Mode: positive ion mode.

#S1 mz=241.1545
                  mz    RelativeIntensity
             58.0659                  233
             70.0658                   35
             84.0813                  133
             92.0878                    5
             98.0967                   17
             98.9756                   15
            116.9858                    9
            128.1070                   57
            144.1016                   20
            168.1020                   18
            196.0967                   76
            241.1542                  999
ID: Composition C12H21N2O3+; not identified further. Class: Carboxylic acids and derivatives. Confidence 1.00. Collision energy 27.5.
Chance of each structure: N,N-dimethyl-prolyl-proline, C[N+]1(C)CCCC1C(=O)N1CCCC1C(=O)O as [M]+: 0.30 | CN(C)CCC=CC(=O)N1CCCC1C(=O)O as [M+H]+ (in silico): 0.03 | something else: 0.67
Annotated peaks: 58.0659 = C3H8N+ | 70.0658 = C4H8N+ | 84.0813 = C5H10N+ | 98.0967 = C6H12N+ | 128.1070 = C7H14NO+ | 144.1016 = C7H14NO2+ | 168.1020 = C9H14NO2+ | 196.0967 = C10H14NO3+ | 241.1542 = C12H21N2O3+ precursor

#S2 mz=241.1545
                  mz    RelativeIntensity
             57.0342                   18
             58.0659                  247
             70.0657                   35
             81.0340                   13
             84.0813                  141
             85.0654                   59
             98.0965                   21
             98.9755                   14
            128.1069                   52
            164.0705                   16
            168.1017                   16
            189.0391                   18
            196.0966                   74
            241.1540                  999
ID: Composition C12H21N2O3+; not identified further. Class: Carboxylic acids and derivatives. Confidence 1.00. Collision energy 27.5.
Chance of each structure: N,N-dimethyl-prolyl-proline, C[N+]1(C)CCCC1C(=O)N1CCCC1C(=O)O as [M]+: 0.30 | CN(C)CCC=CC(=O)N1CCCC1C(=O)O as [M+H]+ (in silico): 0.03 | something else: 0.67
Annotated peaks: 57.0342 = C3H5O+ | 58.0659 = C3H8N+ | 70.0657 = C4H8N+ | 81.0340 = C5H5O+ | 84.0813 = C5H10N+ | 85.0654 = C5H9O+ | 98.0965 = C6H12N+ | 128.1069 = C7H14NO+ | 164.0705 = C9H10NO2+ | 168.1017 = C9H14NO2+ | 196.0966 = C10H14NO3+ | 241.1540 = C12H21N2O3+ precursor

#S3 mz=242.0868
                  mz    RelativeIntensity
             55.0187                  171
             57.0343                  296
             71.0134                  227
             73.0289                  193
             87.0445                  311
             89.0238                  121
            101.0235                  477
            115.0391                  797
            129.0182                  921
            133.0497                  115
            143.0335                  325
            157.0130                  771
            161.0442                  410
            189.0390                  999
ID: Ion C7H16NO8+, likely [M+NH4]+ of C7H12O8; structure open. Confidence 0.99. Collision energy 27.5.
Annotated peaks: 55.0187 = C3H3O+ | 57.0343 = C3H5O+ | 71.0134 = C3H3O2+ | 73.0289 = C3H5O2+ | 87.0445 = C4H7O2+ | 89.0238 = C3H5O3+ | 101.0235 = C4H5O3+ | 115.0391 = C5H7O3+ | 129.0182 = C5H5O4+ | 133.0497 = C5H9O4+ | 143.0335 = C6H7O4+ | 157.0130 = C6H5O5+ | 161.0442 = C6H9O5+ | 189.0390 = C7H9O6+

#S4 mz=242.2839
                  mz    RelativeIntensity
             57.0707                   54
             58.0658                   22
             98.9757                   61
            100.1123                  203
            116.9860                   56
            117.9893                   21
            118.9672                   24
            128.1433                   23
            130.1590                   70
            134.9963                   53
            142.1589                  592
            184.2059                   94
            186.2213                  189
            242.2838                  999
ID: Tetrabutylammonium, CCCC[N+](CCCC)(CCCC)CCCC; C16H36N, [M]+. No standard was run. Class: Organonitrogen compounds. Confidence 0.93. Collision energy 27.5.
Chance of each structure for C16H36N [M]+: Tetrabutylammonium, CCCC[N+](CCCC)(CCCC)CCCC: 0.93 | something else: 0.07
Annotated peaks: 57.0707 = C4H9+ | 100.1123 = C6H14N+ | 130.1590 = C8H20N+ | 142.1589 = C9H20N+ | 184.2059 = C12H26N+ | 186.2213 = C12H28N+ | 242.2838 = C16H36N+ precursor

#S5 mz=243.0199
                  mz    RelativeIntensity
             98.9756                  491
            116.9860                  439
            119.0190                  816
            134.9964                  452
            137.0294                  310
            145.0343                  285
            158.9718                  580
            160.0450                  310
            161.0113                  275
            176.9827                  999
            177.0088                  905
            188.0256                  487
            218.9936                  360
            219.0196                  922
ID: No confident match or formula. Collision energy 27.5.

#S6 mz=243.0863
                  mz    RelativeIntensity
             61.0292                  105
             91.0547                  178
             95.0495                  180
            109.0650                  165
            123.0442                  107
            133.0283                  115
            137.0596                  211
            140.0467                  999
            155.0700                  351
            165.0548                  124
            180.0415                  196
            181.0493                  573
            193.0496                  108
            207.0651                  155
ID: Ion C11H15O6+, likely [M+H]+ of C11H14O6; structure open. Class: Organooxygen compounds. Confidence 1.00. Collision energy 27.5.
Chance of each structure for C11H14O6 [M+H]+: 2,3-dihydroxy-1-(4-hydroxy-3,5-dimethoxyphenyl)propan-1-one, COc1cc(C(=O)C(O)CO)cc(OC)c1O: 0.48 | methyl 2-hydroxy-2-(4-hydroxy-3,5-dimethoxyphenyl)acetate, COC(=O)C(O)c1cc(OC)c(O)c(OC)c1: 0.03 | 3,3-dihydroxy-1-(4-hydroxy-3,5-dimethoxyphenyl)propan-1-one, COc1cc(C(=O)CC(O)O)cc(OC)c1O: 0.03 | something else: 0.46
Annotated peaks: 61.0292 = C2H5O2+ | 91.0547 = C7H7+ | 95.0495 = C6H7O+ | 109.0650 = C7H9O+ | 123.0442 = C7H7O2+ | 133.0283 = C8H5O2+ | 137.0596 = C8H9O2+ | 140.0467 = C7H8O3+• | 155.0700 = C8H11O3+ | 165.0548 = C9H9O3+ | 180.0415 = C9H8O4+• | 181.0493 = C9H9O4+ | 193.0496 = C10H9O4+ | 207.0651 = C11H11O4+

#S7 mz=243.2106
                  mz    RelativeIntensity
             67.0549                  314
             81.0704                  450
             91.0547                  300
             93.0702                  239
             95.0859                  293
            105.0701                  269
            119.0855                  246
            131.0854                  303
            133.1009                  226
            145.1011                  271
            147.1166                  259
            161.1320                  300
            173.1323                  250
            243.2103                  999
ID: Composition C18H27+; not identified further. Confidence 1.00. Collision energy 27.5.
Annotated peaks: 67.0549 = C5H7+ | 81.0704 = C6H9+ | 91.0547 = C7H7+ | 93.0702 = C7H9+ | 95.0859 = C7H11+ | 105.0701 = C8H9+ | 119.0855 = C9H11+ | 131.0854 = C10H11+ | 133.1009 = C10H13+ | 145.1011 = C11H13+ | 147.1166 = C11H15+ | 161.1320 = C12H17+ | 173.1323 = C13H17+ | 243.2103 = C18H27+ precursor

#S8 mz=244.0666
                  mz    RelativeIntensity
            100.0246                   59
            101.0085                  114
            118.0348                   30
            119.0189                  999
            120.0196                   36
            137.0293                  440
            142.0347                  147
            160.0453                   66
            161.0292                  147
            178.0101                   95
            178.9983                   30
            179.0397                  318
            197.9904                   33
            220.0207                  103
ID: No confident match or formula. Collision energy 27.5.

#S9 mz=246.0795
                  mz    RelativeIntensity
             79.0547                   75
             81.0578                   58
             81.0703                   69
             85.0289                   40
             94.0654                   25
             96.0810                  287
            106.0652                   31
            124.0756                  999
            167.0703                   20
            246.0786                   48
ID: Composition C10H16NO4S+; not identified further. Confidence 0.97. Collision energy 27.5.
Annotated peaks: 79.0547 = C6H7+ | 81.0703 = C6H9+ | 85.0289 = C4H5O2+ | 96.0810 = C6H10N+ | 124.0756 = C7H10NO+ | 246.0786 = C10H16NO4S+ precursor

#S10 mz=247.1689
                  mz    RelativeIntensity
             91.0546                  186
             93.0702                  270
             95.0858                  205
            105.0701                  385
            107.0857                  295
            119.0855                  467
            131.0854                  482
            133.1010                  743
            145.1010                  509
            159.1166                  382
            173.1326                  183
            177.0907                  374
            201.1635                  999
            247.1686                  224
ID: Composition C16H23O2+; not identified further. Confidence 1.00. Collision energy 27.5.
Annotated peaks: 91.0546 = C7H7+ | 93.0702 = C7H9+ | 95.0858 = C7H11+ | 105.0701 = C8H9+ | 107.0857 = C8H11+ | 119.0855 = C9H11+ | 131.0854 = C10H11+ | 133.1010 = C10H13+ | 145.1010 = C11H13+ | 159.1166 = C12H15+ | 173.1326 = C13H17+ | 177.0907 = C11H13O2+ | 201.1635 = C15H21+ | 247.1686 = C16H23O2+ precursor

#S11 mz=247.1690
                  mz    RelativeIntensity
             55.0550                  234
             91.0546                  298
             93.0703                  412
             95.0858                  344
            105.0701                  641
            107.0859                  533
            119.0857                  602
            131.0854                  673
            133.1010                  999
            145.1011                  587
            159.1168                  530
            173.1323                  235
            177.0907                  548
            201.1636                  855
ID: Composition C16H23O2+; not identified further. Confidence 1.00. Collision energy 27.5.
Annotated peaks: 55.0550 = C4H7+ | 91.0546 = C7H7+ | 93.0703 = C7H9+ | 95.0858 = C7H11+ | 105.0701 = C8H9+ | 107.0859 = C8H11+ | 119.0857 = C9H11+ | 131.0854 = C10H11+ | 133.1010 = C10H13+ | 145.1011 = C11H13+ | 159.1168 = C12H15+ | 173.1323 = C13H17+ | 177.0907 = C11H13O2+ | 201.1636 = C15H21+

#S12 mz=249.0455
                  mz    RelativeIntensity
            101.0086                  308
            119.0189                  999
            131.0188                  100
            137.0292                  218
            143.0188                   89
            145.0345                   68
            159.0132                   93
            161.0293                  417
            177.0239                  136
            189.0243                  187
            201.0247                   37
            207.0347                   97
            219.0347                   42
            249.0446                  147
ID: No confident match or formula. Collision energy 27.5.

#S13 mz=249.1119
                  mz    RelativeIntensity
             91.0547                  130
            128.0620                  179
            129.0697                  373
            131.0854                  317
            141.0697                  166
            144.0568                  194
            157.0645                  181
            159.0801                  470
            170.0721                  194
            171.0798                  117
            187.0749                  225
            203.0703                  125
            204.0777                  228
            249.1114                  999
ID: Composition C14H17O4+; not identified further. Confidence 1.00. Collision energy 27.5.
Annotated peaks: 91.0547 = C7H7+ | 128.0620 = C10H8+• | 129.0697 = C10H9+ | 131.0854 = C10H11+ | 141.0697 = C11H9+ | 144.0568 = C10H8O+• | 157.0645 = C11H9O+ | 159.0801 = C11H11O+ | 170.0721 = C12H10O+• | 171.0798 = C12H11O+ | 187.0749 = C12H11O2+ | 203.0703 = C12H11O3+ | 204.0777 = C12H12O3+• | 249.1114 = C14H17O4+ precursor

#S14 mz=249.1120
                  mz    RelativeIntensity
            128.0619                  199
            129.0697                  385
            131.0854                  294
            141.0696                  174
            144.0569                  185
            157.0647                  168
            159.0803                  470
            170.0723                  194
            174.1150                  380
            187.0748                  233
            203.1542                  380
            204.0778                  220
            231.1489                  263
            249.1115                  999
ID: Composition C14H17O4+; not identified further. Confidence 1.00. Collision energy 27.5.
Annotated peaks: 128.0619 = C10H8+• | 129.0697 = C10H9+ | 131.0854 = C10H11+ | 141.0696 = C11H9+ | 144.0569 = C10H8O+• | 157.0647 = C11H9O+ | 159.0803 = C11H11O+ | 170.0723 = C12H10O+• | 187.0748 = C12H11O2+ | 204.0778 = C12H12O3+• | 249.1115 = C14H17O4+ precursor

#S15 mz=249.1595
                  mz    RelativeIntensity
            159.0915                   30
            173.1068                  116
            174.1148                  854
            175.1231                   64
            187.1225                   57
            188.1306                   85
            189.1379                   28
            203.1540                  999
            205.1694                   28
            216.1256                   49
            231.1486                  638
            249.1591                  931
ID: Ion C14H21N2O2+, likely [M+H]+ of C14H20N2O2; structure open. Confidence 0.85. Collision energy 27.5.
Annotated peaks: 173.1068 = C11H13N2+ | 174.1148 = C11H14N2+• | 175.1231 = C11H15N2+ | 187.1225 = C12H15N2+ | 203.1540 = C13H19N2+ | 231.1486 = C14H19N2O+ | 249.1591 = C14H21N2O2+ precursor

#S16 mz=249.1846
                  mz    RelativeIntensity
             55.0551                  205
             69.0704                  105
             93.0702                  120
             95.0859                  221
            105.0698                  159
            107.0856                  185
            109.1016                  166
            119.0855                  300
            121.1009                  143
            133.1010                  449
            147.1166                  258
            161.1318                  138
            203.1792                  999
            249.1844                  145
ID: Ion C16H25O2+, likely [M+H]+ of C16H24O2; structure open. Confidence 0.91. Collision energy 27.5.
Annotated peaks: 55.0551 = C4H7+ | 69.0704 = C5H9+ | 93.0702 = C7H9+ | 95.0859 = C7H11+ | 105.0698 = C8H9+ | 107.0856 = C8H11+ | 109.1016 = C8H13+ | 119.0855 = C9H11+ | 121.1009 = C9H13+ | 133.1010 = C10H13+ | 147.1166 = C11H15+ | 161.1318 = C12H17+ | 203.1792 = C15H23+ | 249.1844 = C16H25O2+ precursor

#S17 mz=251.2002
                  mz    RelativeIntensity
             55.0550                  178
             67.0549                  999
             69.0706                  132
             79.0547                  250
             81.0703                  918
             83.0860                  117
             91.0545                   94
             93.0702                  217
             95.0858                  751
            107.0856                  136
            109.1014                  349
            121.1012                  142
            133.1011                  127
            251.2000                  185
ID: Composition C16H27O2+; not identified further. Class: Fatty Acyls. Confidence 1.00. Collision energy 27.5.
Annotated peaks: 55.0550 = C4H7+ | 67.0549 = C5H7+ | 69.0706 = C5H9+ | 79.0547 = C6H7+ | 81.0703 = C6H9+ | 83.0860 = C6H11+ | 91.0545 = C7H7+ | 93.0702 = C7H9+ | 95.0858 = C7H11+ | 107.0856 = C8H11+ | 109.1014 = C8H13+ | 121.1012 = C9H13+ | 133.1011 = C10H13+ | 251.2000 = C16H27O2+ precursor

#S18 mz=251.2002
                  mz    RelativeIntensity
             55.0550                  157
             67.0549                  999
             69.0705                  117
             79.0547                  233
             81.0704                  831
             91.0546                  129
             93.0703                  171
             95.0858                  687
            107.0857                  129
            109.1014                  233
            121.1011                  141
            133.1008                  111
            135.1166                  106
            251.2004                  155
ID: Composition C16H27O2+; not identified further. Class: Fatty Acyls. Confidence 1.00. Collision energy 27.5.
Annotated peaks: 55.0550 = C4H7+ | 67.0549 = C5H7+ | 69.0705 = C5H9+ | 79.0547 = C6H7+ | 81.0704 = C6H9+ | 91.0546 = C7H7+ | 93.0703 = C7H9+ | 95.0858 = C7H11+ | 107.0857 = C8H11+ | 109.1014 = C8H13+ | 121.1011 = C9H13+ | 133.1008 = C10H13+ | 135.1166 = C10H15+ | 251.2004 = C16H27O2+ precursor

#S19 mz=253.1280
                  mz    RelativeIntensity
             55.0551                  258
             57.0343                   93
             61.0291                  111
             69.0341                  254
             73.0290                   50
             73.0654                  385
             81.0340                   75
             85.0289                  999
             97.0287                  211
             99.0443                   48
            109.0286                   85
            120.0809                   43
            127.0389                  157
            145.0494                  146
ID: Ion C10H21O7+, likely [M+H]+ of C10H20O7; structure open. Confidence 0.98. Collision energy 27.5.
Annotated peaks: 55.0551 = C4H7+ | 57.0343 = C3H5O+ | 61.0291 = C2H5O2+ | 69.0341 = C4H5O+ | 73.0290 = C3H5O2+ | 73.0654 = C4H9O+ | 81.0340 = C5H5O+ | 85.0289 = C4H5O2+ | 97.0287 = C5H5O2+ | 99.0443 = C5H7O2+ | 109.0286 = C6H5O2+ | 127.0389 = C6H7O3+

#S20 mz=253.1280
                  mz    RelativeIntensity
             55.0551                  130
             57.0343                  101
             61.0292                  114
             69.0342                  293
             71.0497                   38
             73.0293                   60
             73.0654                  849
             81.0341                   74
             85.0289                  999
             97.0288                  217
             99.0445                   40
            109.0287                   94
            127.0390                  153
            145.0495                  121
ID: Ion C10H21O7+, likely [M+H]+ of C10H20O7; structure open. Confidence 0.99. Collision energy 27.5.
Annotated peaks: 55.0551 = C4H7+ | 57.0343 = C3H5O+ | 61.0292 = C2H5O2+ | 69.0342 = C4H5O+ | 73.0293 = C3H5O2+ | 73.0654 = C4H9O+ | 81.0341 = C5H5O+ | 85.0289 = C4H5O2+ | 97.0288 = C5H5O2+ | 99.0445 = C5H7O2+ | 109.0287 = C6H5O2+ | 127.0390 = C6H7O3+

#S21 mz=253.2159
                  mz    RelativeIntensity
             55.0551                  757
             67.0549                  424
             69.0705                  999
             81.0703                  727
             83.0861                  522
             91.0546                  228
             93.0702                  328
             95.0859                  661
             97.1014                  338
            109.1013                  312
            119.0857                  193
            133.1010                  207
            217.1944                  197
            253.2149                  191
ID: Composition C16H29O2+; not identified further. Class: Fatty Acyls. Confidence 1.00. Collision energy 27.5.
Annotated peaks: 55.0551 = C4H7+ | 67.0549 = C5H7+ | 69.0705 = C5H9+ | 81.0703 = C6H9+ | 83.0861 = C6H11+ | 91.0546 = C7H7+ | 93.0702 = C7H9+ | 95.0859 = C7H11+ | 97.1014 = C7H13+ | 109.1013 = C8H13+ | 119.0857 = C9H11+ | 133.1010 = C10H13+ | 217.1944 = C16H25+ | 253.2149 = C16H29O2+ precursor

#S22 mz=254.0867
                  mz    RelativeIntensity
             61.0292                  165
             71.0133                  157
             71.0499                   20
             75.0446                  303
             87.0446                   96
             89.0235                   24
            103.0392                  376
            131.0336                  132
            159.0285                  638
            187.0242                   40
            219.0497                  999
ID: Ion C8H16NO8+, likely [M+NH4]+ of C8H12O8; structure open. Confidence 0.98. Collision energy 27.5.
Chance of each structure for C8H12O8 [M+NH4]+: COC(=O)C(O)C(O)(C(=O)OC)C(=O)OC (in silico): 0.13 | COC(=O)C(O)C(O)(CC(=O)O)C(=O)OC: 0.09 | something else: 0.78
Annotated peaks: 61.0292 = C2H5O2+ | 71.0133 = C3H3O2+ | 75.0446 = C3H7O2+ | 87.0446 = C4H7O2+ | 103.0392 = C4H7O3+ | 131.0336 = C5H7O4+ | 159.0285 = C6H7O5+ | 187.0242 = C7H7O6+ | 219.0497 = C8H11O7+

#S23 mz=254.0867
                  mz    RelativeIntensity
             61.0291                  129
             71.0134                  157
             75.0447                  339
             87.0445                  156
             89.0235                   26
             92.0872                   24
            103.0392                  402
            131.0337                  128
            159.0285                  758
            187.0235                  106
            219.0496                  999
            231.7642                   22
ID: Ion C8H16NO8+, likely [M+NH4]+ of C8H12O8; structure open. Confidence 0.98. Collision energy 27.5.
Chance of each structure for C8H12O8 [M+NH4]+: COC(=O)C(O)C(O)(C(=O)OC)C(=O)OC (in silico): 0.13 | COC(=O)C(O)C(O)(CC(=O)O)C(=O)OC: 0.09 | something else: 0.78
Annotated peaks: 61.0291 = C2H5O2+ | 71.0134 = C3H3O2+ | 75.0447 = C3H7O2+ | 87.0445 = C4H7O2+ | 103.0392 = C4H7O3+ | 131.0337 = C5H7O4+ | 159.0285 = C6H7O5+ | 187.0235 = C7H7O6+ | 219.0496 = C8H11O7+

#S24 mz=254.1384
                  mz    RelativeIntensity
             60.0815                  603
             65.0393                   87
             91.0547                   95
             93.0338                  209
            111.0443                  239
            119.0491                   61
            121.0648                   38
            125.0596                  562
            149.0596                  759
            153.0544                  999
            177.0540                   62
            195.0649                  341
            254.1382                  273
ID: Composition C13H20NO4+; not identified further. Class: Carboxylic acids and derivatives. Confidence 1.00. Collision energy 27.5.
Annotated peaks: 60.0815 = C3H10N+ | 65.0393 = C5H5+ | 91.0547 = C7H7+ | 93.0338 = C6H5O+ | 111.0443 = C6H7O2+ | 119.0491 = C8H7O+ | 125.0596 = C7H9O2+ | 149.0596 = C9H9O2+ | 153.0544 = C8H9O3+ | 177.0540 = C10H9O3+ | 195.0649 = C10H11O4+ | 254.1382 = C13H20NO4+ precursor

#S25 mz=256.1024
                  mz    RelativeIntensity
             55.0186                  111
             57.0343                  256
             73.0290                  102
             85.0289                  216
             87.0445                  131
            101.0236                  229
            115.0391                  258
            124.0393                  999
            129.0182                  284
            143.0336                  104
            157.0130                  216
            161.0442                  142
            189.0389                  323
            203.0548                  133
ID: Composition C8H18NO8+; not identified further. Confidence 1.00. Collision energy 27.5.
Annotated peaks: 55.0186 = C3H3O+ | 57.0343 = C3H5O+ | 73.0290 = C3H5O2+ | 85.0289 = C4H5O2+ | 87.0445 = C4H7O2+ | 101.0236 = C4H5O3+ | 115.0391 = C5H7O3+ | 129.0182 = C5H5O4+ | 143.0336 = C6H7O4+ | 157.0130 = C6H5O5+ | 161.0442 = C6H9O5+ | 189.0389 = C7H9O6+ | 203.0548 = C8H11O6+

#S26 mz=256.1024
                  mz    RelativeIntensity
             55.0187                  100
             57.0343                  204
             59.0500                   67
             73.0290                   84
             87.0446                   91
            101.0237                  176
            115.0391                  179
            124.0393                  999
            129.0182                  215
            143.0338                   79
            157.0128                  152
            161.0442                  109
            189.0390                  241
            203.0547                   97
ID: Composition C8H18NO8+; not identified further. Confidence 1.00. Collision energy 27.5.
Annotated peaks: 55.0187 = C3H3O+ | 57.0343 = C3H5O+ | 59.0500 = C3H7O+ | 73.0290 = C3H5O2+ | 87.0446 = C4H7O2+ | 101.0237 = C4H5O3+ | 115.0391 = C5H7O3+ | 129.0182 = C5H5O4+ | 143.0338 = C6H7O4+ | 157.0128 = C6H5O5+ | 161.0442 = C6H9O5+ | 189.0390 = C7H9O6+ | 203.0547 = C8H11O6+

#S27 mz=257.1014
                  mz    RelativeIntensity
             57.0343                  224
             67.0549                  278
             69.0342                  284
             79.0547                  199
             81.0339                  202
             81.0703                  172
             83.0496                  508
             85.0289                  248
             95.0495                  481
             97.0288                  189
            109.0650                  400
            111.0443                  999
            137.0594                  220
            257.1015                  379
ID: Composition C12H17O6+; not identified further. Confidence 0.96. Collision energy 27.5.
Annotated peaks: 57.0343 = C3H5O+ | 67.0549 = C5H7+ | 69.0342 = C4H5O+ | 79.0547 = C6H7+ | 81.0339 = C5H5O+ | 81.0703 = C6H9+ | 83.0496 = C5H7O+ | 85.0289 = C4H5O2+ | 95.0495 = C6H7O+ | 97.0288 = C5H5O2+ | 109.0650 = C7H9O+ | 111.0443 = C6H7O2+ | 137.0594 = C8H9O2+ | 257.1015 = C12H17O6+ precursor

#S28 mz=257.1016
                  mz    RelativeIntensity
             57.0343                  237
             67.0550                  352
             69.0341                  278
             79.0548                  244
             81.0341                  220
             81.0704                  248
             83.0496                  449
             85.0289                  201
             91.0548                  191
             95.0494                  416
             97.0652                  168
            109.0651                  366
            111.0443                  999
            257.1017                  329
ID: Composition C12H17O6+; not identified further. Confidence 0.96. Collision energy 27.5.
Annotated peaks: 57.0343 = C3H5O+ | 67.0550 = C5H7+ | 69.0341 = C4H5O+ | 79.0548 = C6H7+ | 81.0341 = C5H5O+ | 81.0704 = C6H9+ | 83.0496 = C5H7O+ | 85.0289 = C4H5O2+ | 91.0548 = C7H7+ | 95.0494 = C6H7O+ | 97.0652 = C6H9O+ | 109.0651 = C7H9O+ | 111.0443 = C6H7O2+ | 257.1017 = C12H17O6+ precursor

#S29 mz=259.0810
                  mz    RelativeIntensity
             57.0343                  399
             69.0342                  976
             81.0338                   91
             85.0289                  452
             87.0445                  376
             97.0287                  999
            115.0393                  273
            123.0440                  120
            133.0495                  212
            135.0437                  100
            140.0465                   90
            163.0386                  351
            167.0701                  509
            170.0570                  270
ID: Composition C11H15O7+; not identified further. Confidence 1.00. Collision energy 27.5.
Annotated peaks: 57.0343 = C3H5O+ | 69.0342 = C4H5O+ | 81.0338 = C5H5O+ | 85.0289 = C4H5O2+ | 87.0445 = C4H7O2+ | 97.0287 = C5H5O2+ | 115.0393 = C5H7O3+ | 123.0440 = C7H7O2+ | 133.0495 = C5H9O4+ | 135.0437 = C8H7O2+ | 163.0386 = C9H7O3+ | 167.0701 = C9H11O3+ | 170.0570 = C8H10O4+•

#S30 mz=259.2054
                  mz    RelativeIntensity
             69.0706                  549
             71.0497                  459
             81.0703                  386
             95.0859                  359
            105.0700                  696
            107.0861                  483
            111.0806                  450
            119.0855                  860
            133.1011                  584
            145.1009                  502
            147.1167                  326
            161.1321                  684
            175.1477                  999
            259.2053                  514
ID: Composition C18H27O+; not identified further. Class: Prenol lipids. Confidence 1.00. Collision energy 27.5.
Annotated peaks: 69.0706 = C5H9+ | 71.0497 = C4H7O+ | 81.0703 = C6H9+ | 95.0859 = C7H11+ | 105.0700 = C8H9+ | 107.0861 = C8H11+ | 111.0806 = C7H11O+ | 119.0855 = C9H11+ | 133.1011 = C10H13+ | 145.1009 = C11H13+ | 147.1167 = C11H15+ | 161.1321 = C12H17+ | 175.1477 = C13H19+ | 259.2053 = C18H27O+ precursor

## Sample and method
Organism listed for the study: Crataegus pinnatifida
Mass spectrometer: Q Exactive
Title: Reference metabolome of Crataegus pinnatifida, several tissues, redundant spectra removed
